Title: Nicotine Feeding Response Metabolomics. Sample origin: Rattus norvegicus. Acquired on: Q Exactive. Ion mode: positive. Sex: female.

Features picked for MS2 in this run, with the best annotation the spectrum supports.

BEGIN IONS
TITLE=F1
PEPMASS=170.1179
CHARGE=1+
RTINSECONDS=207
55.055 33 C4H7+
57.070 8
58.066 6 C3H8N+
67.055 20 C5H7+
69.034 9 C4H5O+
69.070 13 C5H9+
71.050 10
72.045 6 C3H6NO+ (loss of C6H10O)
79.055 34 C6H7+ (loss of C3H9NO2)
81.070 23 C6H9+ (loss of C3H7NO2)
83.086 60 C6H11+ (loss of C3H5NO2)
86.060 12
88.953 20
89.071 7
93.070 28 C7H9+ (loss of C2H7NO2)
97.065 5
97.101 83 C7H13+ (loss of C2H3NO2)
100.076 6
100.112 54 C6H14N+ (loss of C3H2O2)
107.086 93 C8H11+ (loss of CH5NO2)
108.089 8
109.065 18 C7H9O+ (loss of C2H7NO)
109.102 16
110.068 6
111.044 10
111.081 43 C7H11O+ (loss of C2H5NO)
123.081 6
124.113 38 C8H14N+ (loss of CH2O2)
125.097 100 C8H13O+ (loss of CH3NO)
126.100 7
135.081 35 C9H11O+ (loss of H2O + NH3)
142.123 20
142.147 25
152.108 9 C9H14NO+ (loss of H2O)
153.091 27 C9H13O2+ (loss of NH3)
170.118 53 C9H16NO2+ (precursor)
END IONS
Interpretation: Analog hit: Azelaic acid | O=C(O)CCCCCCCC(=O)O | [M+H-H2O]+ | delta -0.9840 | +HN -O. Ion formula C9H16NO2+. The scaffold is a hypothesis.

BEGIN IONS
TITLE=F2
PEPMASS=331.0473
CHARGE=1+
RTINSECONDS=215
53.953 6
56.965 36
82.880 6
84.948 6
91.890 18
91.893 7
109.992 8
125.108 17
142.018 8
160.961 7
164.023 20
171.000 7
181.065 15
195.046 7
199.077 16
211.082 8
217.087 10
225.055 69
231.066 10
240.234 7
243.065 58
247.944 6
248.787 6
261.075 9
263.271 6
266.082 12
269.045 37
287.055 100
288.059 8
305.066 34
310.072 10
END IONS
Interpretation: No annotation.

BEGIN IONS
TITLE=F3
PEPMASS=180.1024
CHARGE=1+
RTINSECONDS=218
69.034 14 C4H5O+
71.039 5
72.883 6
83.086 5 C6H11+ (loss of C4H3NO2)
84.960 9
93.070 7 C7H9+ (loss of C3H5NO2)
95.049 9 C6H7O+ (loss of C4H7NO)
96.972 6
105.070 7 C8H9+ (loss of C2H5NO2)
111.969 33
112.076 48 C6H10NO+ (loss of C4H4O)
112.967 12
120.081 11 C8H10N+ (loss of C2H4O2)
121.065 29 C8H9O+ (loss of C2H5NO)
121.102 39 C9H13+ (loss of CHNO2)
123.045 10 C7H7O2+ (loss of C3H7N)
123.081 89 C8H11O+ (loss of C2H3NO)
134.097 8 C9H12N+ (loss of CH2O2)
135.081 8 C9H11O+ (loss of CH3NO)
137.097 10 C9H13O+ (loss of HNCO)
138.092 18 C8H12NO+ (loss of C2H2O)
152.107 10 C9H14NO+ (loss of CO)
162.092 100 C10H12NO+ (loss of H2O)
163.095 7
180.102 61 C10H14NO2+ (precursor)
END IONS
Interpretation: Likely formula C10H13NO2 ([M+H]+, ion C10H14NO2+). (p = 0.74)
